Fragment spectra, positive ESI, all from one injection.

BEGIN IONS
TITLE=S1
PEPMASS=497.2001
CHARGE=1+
497.1994 100 C22H34NaO11+ precursor
289.0526 88 C9H14NaO9+
249.1119 26 C14H17O4+
453.2094 20 C21H34NaO9+ loss of CO2
479.1894 11 C22H32NaO10+ loss of H2O
231.1014 11 C14H15O3+
245.0626 9 C8H14NaO7+
423.1258 6 C18H24NaO10+ loss of C4H10O
287.0372 6 C9H12NaO9+
249.1453 5 C13H22NaO3+
271.0427 5 C9H12NaO8+
127.0389 4 C6H7O3+
435.1988 4 C21H32NaO8+ loss of CH2O3
231.1347 4 C13H20NaO2+
END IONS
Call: C22H34NaO11+; most likely C22H34O11 as [M+Na]+. No structure assigned. Confidence 0.95. Retention time: 256 s.

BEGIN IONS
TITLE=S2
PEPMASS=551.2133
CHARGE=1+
161.0595 100 C10H9O2+
191.0700 67 C11H11O3+
193.0858 47 C11H13O3+
133.0648 14 C9H9O+
105.0700 5 C8H9+
END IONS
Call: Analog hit: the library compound | COc1ccc(C(OC2OC(CO)C(O)C(O)C2O)C(CO)Oc2ccc(C=CCO)cc2OC)cc1O | [M+H-H2O]+ | delta +30.0106 | +CH2O. That gives C27H35O12+. The formula is firmer than the structure. Retention time: 250 s.

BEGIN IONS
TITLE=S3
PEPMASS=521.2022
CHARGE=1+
131.0491 100 C9H7O+
163.0752 54 C10H11O2+
161.0594 16 C10H9O2+
103.0544 4 C8H7+
END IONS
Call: Composition C26H33O11+; not identified further. Confidence 1.00. Retention time: 234 s.

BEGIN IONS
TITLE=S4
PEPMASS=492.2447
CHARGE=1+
175.1480 100 C13H19+
191.1430 43 C13H19O+
173.1325 40 C13H17+
147.1166 27 C11H15+
133.1012 19 C10H13+
121.1011 18 C9H13+
107.0855 18 C8H11+
165.1273 16 C11H17O+
145.0495 16 C6H9O4+
127.0391 15 C6H7O3+
105.0185 10 C3H5O4+
149.1325 9 C11H17+
119.0856 9 C9H11+
209.1535 9 C13H21O2+
END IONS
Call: C22H38NO11+; most likely C22H34O11 as [M+NH4]+. No structure assigned. Confidence 0.93. Retention time: 249 s.

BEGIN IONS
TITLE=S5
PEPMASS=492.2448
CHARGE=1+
175.1480 100 C13H19+
191.1428 37 C13H19O+
133.1013 17 C10H13+
173.1322 14 C13H17+
209.1540 14 C13H21O2+
119.0854 13 C9H11+
193.1583 9 C13H21O+
147.1168 8 C11H15+
127.0383 5 C6H7O3+
107.0855 5 C8H11+
149.1325 4 C11H17+
95.0855 4 C7H11+
109.1016 4 C8H13+
END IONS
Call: C22H38NO11+; most likely C22H34O11 as [M+NH4]+. No structure assigned. Confidence 0.96. Retention time: 255 s.

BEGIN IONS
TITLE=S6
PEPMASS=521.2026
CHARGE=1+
131.0491 100 C9H7O+
163.0751 54 C10H11O2+
161.0596 18 C10H9O2+
103.0544 5 C8H7+
137.0597 4 C8H9O2+
END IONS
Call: Composition C26H33O11+; not identified further. Confidence 1.00. Retention time: 235 s.

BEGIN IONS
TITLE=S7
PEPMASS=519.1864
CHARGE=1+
161.0595 100 C10H9O2+
151.0388 23 C8H7O3+
299.0616 18 C9H15O11+
195.0655 16 C10H11O4+
137.0598 11 C8H9O2+
187.0750 10 C12H11O2+
131.0490 9 C9H7O+
153.0538 9 C8H9O3+
163.0756 8 C10H11O2+
133.0647 8 C9H9O+
215.0701 7 C13H11O3+
167.0564 7
165.0537 6
327.1230 5 C19H19O5+
END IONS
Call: Composition C26H31O11+; not identified further. Confidence 0.98. Retention time: 261 s.

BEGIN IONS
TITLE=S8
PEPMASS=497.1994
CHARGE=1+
289.0525 100 C9H14NaO9+
497.1985 89 C22H34NaO11+ precursor
453.2090 25 C21H34NaO9+ loss of CO2
245.0625 10 C8H14NaO7+
287.0370 6 C9H12NaO9+
435.1983 6 C21H32NaO8+ loss of CH2O3
479.1890 5 C22H32NaO10+ loss of H2O
443.3216 4
END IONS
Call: C22H34NaO11+; most likely C22H34O11 as [M+Na]+. No structure assigned. Confidence 0.97. Retention time: 249 s.

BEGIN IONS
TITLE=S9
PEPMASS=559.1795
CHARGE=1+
559.1774 100 C26H32NaO12+ precursor
397.1253 90 C20H22NaO7+
202.0592 9
550.7914 4
END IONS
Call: Composition C26H32NaO12+; not identified further. Confidence 0.95. Retention time: 261 s.
Possible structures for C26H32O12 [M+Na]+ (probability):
- 27% CC(C)(O)CCc1c(OC2OC(CO)C(O)C(O)C2O)cc(O)c2c1OC(c1ccc(O)cc1)C(O)C2=O
- 5% CC(C)(O)CCc1c(OC2OC(CO)C(O)C(O)C2O)cc2c(c1O)C(=O)C(O)C(c1ccc(O)cc1)O2
- 68% not listed

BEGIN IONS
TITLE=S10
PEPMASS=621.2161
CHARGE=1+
621.2133 100 C28H38NaO14+ precursor
459.1609 24 C22H28NaO9+
381.1131 16
395.1304 14 C17H24NaO9+
232.0701 10 C11H13NaO4+•
205.0473 8 C9H10NaO4+
249.0736 5 C11H14NaO5+
411.1246 4 C17H24NaO10+
502.5288 4
335.6599 3
182.0844 3
70.0490 3
END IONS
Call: C28H38NaO14+; most likely C28H38O14 as [M+Na]+. No structure assigned. Class: Lignan glycosides. Confidence 0.98. Retention time: 251 s.
Possible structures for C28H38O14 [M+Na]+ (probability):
- 44% COc1cc(C=CCO)cc(OC)c1OC(CO)C(O)c1cc(OC)c(OC2OC(CO)C(O)C(O)C2O)c(OC)c1
- 4% COc1cc(C(O)C(COC2OC(CO)C(O)C(O)C2O)Oc2c(OC)cc(CC=CO)cc2OC)cc(OC)c1O
- 4% COc1cc(OC(CO)C(O)c2cc(OC)c(OC3OC(CO)C(O)C(O)C3O)c(OC)c2)c(OC)cc1C=CCO
- 48% not listed

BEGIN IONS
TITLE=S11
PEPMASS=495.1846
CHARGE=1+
495.1834 100 C22H32NaO11+ precursor
289.0526 79 C9H14NaO9+
451.1932 25 C21H32NaO9+ loss of CO2
287.0366 10 C9H12NaO9+
229.1196 10 C13H18NaO2+
245.0613 4
391.1711 4 C19H28NaO7+
231.1350 3 C13H20NaO2+
END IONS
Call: C22H32NaO11+; most likely C22H32O11 as [M+Na]+. No structure assigned. Class: Prenol lipids. Confidence 0.97. Retention time: 259 s.

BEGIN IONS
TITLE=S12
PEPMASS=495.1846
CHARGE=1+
495.1836 100 C22H32NaO11+ precursor
289.0527 44 C9H14NaO9+
451.1947 13 C21H32NaO9+ loss of CO2
229.1186 7
287.0371 5 C9H12NaO9+
334.6786 3
231.1355 3 C13H20NaO2+
245.0606 2 C17H9O2+
END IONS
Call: C22H32NaO11+; most likely C22H32O11 as [M+Na]+. No structure assigned. Class: Prenol lipids. Confidence 0.98. Retention time: 259 s.

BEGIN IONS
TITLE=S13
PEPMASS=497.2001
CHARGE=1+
289.0526 100 C9H14NaO9+
497.1972 55 C22H34NaO11+ precursor
453.2078 10 C21H34NaO9+ loss of CO2
245.0622 7 C8H14NaO7+
231.1342 7
287.0363 6 C9H12NaO9+
END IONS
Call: C22H34NaO11+; most likely C22H34O11 as [M+Na]+. No structure assigned. Confidence 0.97. Retention time: 248 s.

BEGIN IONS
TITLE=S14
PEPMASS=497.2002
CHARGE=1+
289.0524 100 C9H14NaO9+
497.2000 57 C22H34NaO11+ precursor
453.2081 14 C21H34NaO9+ loss of CO2
334.6865 11
231.1361 10 C13H20NaO2+
245.0624 10 C8H14NaO7+
287.0368 7 C9H12NaO9+
422.7539 6
271.0442 4 C11H11O8+
END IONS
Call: C22H34NaO11+; most likely C22H34O11 as [M+Na]+. No structure assigned. Confidence 0.94. Retention time: 247 s.

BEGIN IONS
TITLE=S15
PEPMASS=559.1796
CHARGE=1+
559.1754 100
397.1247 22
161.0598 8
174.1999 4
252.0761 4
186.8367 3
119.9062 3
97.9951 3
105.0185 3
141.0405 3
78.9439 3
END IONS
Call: Unassigned. Retention time: 249 s.

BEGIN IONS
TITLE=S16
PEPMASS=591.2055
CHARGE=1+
591.2054 100 C27H36NaO13+ precursor
429.1512 22 C21H26NaO8+
334.6636 10
232.0709 10 C11H13NaO4+•
351.1021 9
365.1196 6 C16H22NaO8+
82.9013 5
175.0366 5 C8H8NaO3+
400.3419 4
334.7238 4
319.0420 3 C13H12NaO8+
END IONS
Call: C27H36NaO13+; most likely C27H36O13 as [M+Na]+. No structure assigned. Confidence 0.92. Retention time: 236 s.
Possible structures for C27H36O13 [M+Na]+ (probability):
- 20% Citrusin B, COc1cc(C(O)C(CO)Oc2c(OC)cc(C=CCO)cc2OC)ccc1OC1OC(CO)C(O)C(O)C1O
- 19% Guaiacylglycerol beta-sinapyl ether 7-O-glucoside, COc1cc(C(OC2OC(CO)C(O)C(O)C2O)C(CO)Oc2c(OC)cc(C=CCO)cc2OC)ccc1O
- 4% COc1cc(C(O)C(COC2OC(CO)C(O)C(O)C2O)Oc2c(OC)cc(C=CCO)cc2OC)ccc1O
- 57% not listed

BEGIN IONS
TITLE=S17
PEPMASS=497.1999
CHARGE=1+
289.0525 100 C9H14NaO9+
497.1989 93 C22H34NaO11+ precursor
453.2086 16 C21H34NaO9+ loss of CO2
245.0626 12 C8H14NaO7+
423.1259 7 C18H24NaO10+ loss of C4H10O
479.1887 7 C22H32NaO10+ loss of H2O
249.1455 6 C13H22NaO3+
287.0370 5 C9H12NaO9+
249.1118 5 C14H17O4+
271.0426 5 C9H12NaO8+
231.1354 4 C13H20NaO2+
END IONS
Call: C22H34NaO11+; most likely C22H34O11 as [M+Na]+. No structure assigned. Confidence 0.97. Retention time: 257 s.

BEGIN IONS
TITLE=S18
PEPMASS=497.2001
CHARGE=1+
497.1996 100 C22H34NaO11+ precursor
289.0526 61 C9H14NaO9+
453.2093 17 C21H34NaO9+ loss of CO2
249.1120 15 C14H17O4+
334.6511 7
231.1013 5 C14H15O3+
245.0627 5 C8H14NaO7+
479.1930 4
271.0405 3
422.6818 3
END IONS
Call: C22H34NaO11+; most likely C22H34O11 as [M+Na]+. No structure assigned. Confidence 0.94. Retention time: 262 s.

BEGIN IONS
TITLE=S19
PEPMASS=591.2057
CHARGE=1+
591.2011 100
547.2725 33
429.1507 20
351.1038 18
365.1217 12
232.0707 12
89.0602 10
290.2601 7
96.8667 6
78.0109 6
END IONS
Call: Unknown. Retention time: 259 s.

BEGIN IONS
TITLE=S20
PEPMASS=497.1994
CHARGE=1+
289.0529 100 C9H14NaO9+
453.2086 58 C21H34NaO9+ loss of CO2
245.0627 18 C8H14NaO7+
479.1885 17 C22H32NaO10+ loss of H2O
435.1959 11
249.1116 10 C14H17O4+
395.9286 9
256.7489 8
190.1189 8
129.0503 8
54.9129 7
102.9218 7
56.9711 6
END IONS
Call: C22H34NaO11+; most likely C22H34O11 as [M+Na]+. No structure assigned. Confidence 0.95. Retention time: 251 s.

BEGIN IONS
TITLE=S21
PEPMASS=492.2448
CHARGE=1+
191.1429 100 C13H19O+
173.1323 78 C13H17+
175.1481 72 C13H19+
133.1012 26 C10H13+
107.0858 22 C8H11+
135.0800 22 C9H11O+
209.1536 20 C13H21O2+
161.1325 17 C12H17+
163.1481 14 C12H19+
193.1583 13 C13H21O+
119.0858 12 C9H11+
131.0855 11 C10H11+
147.1166 11 C11H15+
93.0702 9 C7H9+
END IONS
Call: C22H38NO11+; most likely C22H34O11 as [M+NH4]+. No structure assigned. Confidence 0.92. Retention time: 254 s.

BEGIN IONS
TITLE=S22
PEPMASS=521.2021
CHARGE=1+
131.0490 100 C9H7O+
163.0751 53 C10H11O2+
161.0594 17 C10H9O2+
103.0544 5 C8H7+
END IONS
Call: Composition C26H33O11+; not identified further. Confidence 1.00. Retention time: 233 s.

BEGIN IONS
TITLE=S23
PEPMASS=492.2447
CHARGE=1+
121.1012 100 C9H13+
191.1427 98 C13H19O+
127.0389 90 C6H7O3+
173.1323 88 C13H17+
145.0495 83 C6H9O4+
105.0185 74 C3H5O4+
85.0289 43 C4H5O2+
107.0858 42 C8H11+
163.1481 41 C12H19+
133.1014 37 C10H13+
149.1324 35 C11H17+
137.0961 32 C9H13O+
97.0287 32 C5H5O2+
231.0497 31 C9H11O7+
END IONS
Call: C22H38NO11+; most likely C22H34O11 as [M+NH4]+. No structure assigned. Confidence 0.96. Retention time: 251 s.

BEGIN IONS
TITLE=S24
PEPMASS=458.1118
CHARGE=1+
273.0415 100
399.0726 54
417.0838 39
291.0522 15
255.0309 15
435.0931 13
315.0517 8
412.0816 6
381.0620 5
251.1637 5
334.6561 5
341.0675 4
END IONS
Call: Not annotated. Retention time: 252 s.

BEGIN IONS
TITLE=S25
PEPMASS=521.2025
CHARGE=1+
131.0491 100 C9H7O+
163.0752 44 C10H11O2+
161.0597 20 C10H9O2+
334.6695 9
521.1988 7 C26H33O11+ precursor
299.0608 6 C9H15O11+
137.0591 6 C8H9O2+
103.0545 5 C8H7+
82.9101 5
422.7475 5
END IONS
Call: Composition C26H33O11+; not identified further. Confidence 1.00. Retention time: 236 s.

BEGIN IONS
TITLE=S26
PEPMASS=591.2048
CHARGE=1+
591.2029 100 C27H36NaO13+ precursor
429.1530 32 C21H26NaO8+
232.0700 11 C11H13NaO4+•
351.1043 6 C15H20NaO8+
365.1219 6
207.1369 4
399.1355 4
502.8181 4
454.0657 3
229.7811 3
END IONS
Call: C27H36NaO13+; most likely C27H36O13 as [M+Na]+. No structure assigned. Confidence 0.95. Retention time: 238 s.
Possible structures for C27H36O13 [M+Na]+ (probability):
- 21% Citrusin B, COc1cc(C(O)C(CO)Oc2c(OC)cc(C=CCO)cc2OC)ccc1OC1OC(CO)C(O)C(O)C1O
- 19% Guaiacylglycerol beta-sinapyl ether 7-O-glucoside, COc1cc(C(OC2OC(CO)C(O)C(O)C2O)C(CO)Oc2c(OC)cc(C=CCO)cc2OC)ccc1O
- 4% COc1cc(C(O)C(COC2OC(CO)C(O)C(O)C2O)Oc2c(OC)cc(C=CCO)cc2OC)ccc1O
- 56% not listed

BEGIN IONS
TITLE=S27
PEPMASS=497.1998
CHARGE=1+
497.1987 100 C22H34NaO11+ precursor
289.0525 97 C9H14NaO9+
453.2085 19 C21H34NaO9+ loss of CO2
245.0625 10 C8H14NaO7+
423.1247 7 C18H24NaO10+ loss of C4H10O
479.1886 6 C22H32NaO10+ loss of H2O
249.1117 6 C14H17O4+
249.1454 6 C13H22NaO3+
287.0361 6
231.1358 5 C13H20NaO2+
411.1974 5 C19H32NaO8+ loss of C3H2O3
END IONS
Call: C22H34NaO11+; most likely C22H34O11 as [M+Na]+. No structure assigned. Confidence 0.97. Retention time: 258 s.

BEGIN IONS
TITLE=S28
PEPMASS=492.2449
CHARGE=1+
175.1480 100 C13H19+
191.1429 24 C13H19O+
173.1324 24 C13H17+
147.1164 14 C11H15+
133.1013 11 C10H13+
165.1279 10 C11H17O+
334.6934 8
127.0391 6 C6H7O3+
209.1524 6
149.1324 5 C11H17+
145.0492 5 C6H9O4+
119.0855 5 C9H11+
163.1482 4 C12H19+
105.0699 4 C8H9+
END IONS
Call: C22H38NO11+; most likely C22H34O11 as [M+NH4]+. No structure assigned. Confidence 0.94. Retention time: 248 s.

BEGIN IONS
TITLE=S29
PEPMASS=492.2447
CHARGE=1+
175.1480 100 C13H19+
191.1429 22 C13H19O+
133.1012 14 C10H13+
209.1530 11 C13H21O2+
119.0859 11 C9H11+
173.1320 7 C13H17+
147.1167 7 C11H15+
107.0858 5 C8H11+
END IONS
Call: C22H38NO11+; most likely C22H34O11 as [M+NH4]+. No structure assigned. Confidence 0.96. Retention time: 256 s.

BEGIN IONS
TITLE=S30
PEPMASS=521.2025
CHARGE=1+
131.0490 100 C9H7O+
163.0751 46 C10H11O2+
161.0595 16 C10H9O2+
103.0546 5 C8H7+
END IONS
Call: Composition C26H33O11+; not identified further. Confidence 1.00. Retention time: 233 s.

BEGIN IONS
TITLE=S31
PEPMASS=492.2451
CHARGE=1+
175.1478 100 C13H19+
209.1534 56 C13H21O2+
191.1429 50 C13H19O+
173.1322 28 C13H17+
133.1011 22 C10H13+
107.0857 21 C8H11+
147.1164 21 C11H15+
149.1325 20 C11H17+
109.1015 13 C8H13+
227.1639 13 C13H23O3+
163.1481 12 C12H19+
135.0804 11 C9H11O+
119.0856 11 C9H11+
151.1111 9 C10H15O+
END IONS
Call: C22H38NO11+; most likely C22H34O11 as [M+NH4]+. No structure assigned. Confidence 0.90. Retention time: 262 s.

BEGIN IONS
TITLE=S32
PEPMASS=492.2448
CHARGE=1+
121.1012 100 C9H13+
173.1321 93 C13H17+
191.1428 93 C13H19O+
127.0390 86 C6H7O3+
145.0494 69 C6H9O4+
105.0184 68 C3H5O4+
85.0288 46 C4H5O2+
149.1322 41 C11H17+
231.0497 39 C9H11O7+
107.0855 34 C8H11+
97.0289 34 C5H5O2+
163.1478 32 C12H19+
133.1011 31 C10H13+
137.0959 30 C9H13O+
END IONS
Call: C22H38NO11+; most likely C22H34O11 as [M+NH4]+. No structure assigned. Confidence 0.96. Retention time: 250 s.

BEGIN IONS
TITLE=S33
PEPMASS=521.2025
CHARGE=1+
131.0490 100 C9H7O+
163.0751 55 C10H11O2+
161.0594 22 C10H9O2+
103.0542 5 C8H7+
137.0595 4 C8H9O2+
END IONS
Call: Composition C26H33O11+; not identified further. Confidence 1.00. Retention time: 235 s.

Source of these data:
Organism: Anethum foeniculum
Instrument: Orbitrap Fusion
Study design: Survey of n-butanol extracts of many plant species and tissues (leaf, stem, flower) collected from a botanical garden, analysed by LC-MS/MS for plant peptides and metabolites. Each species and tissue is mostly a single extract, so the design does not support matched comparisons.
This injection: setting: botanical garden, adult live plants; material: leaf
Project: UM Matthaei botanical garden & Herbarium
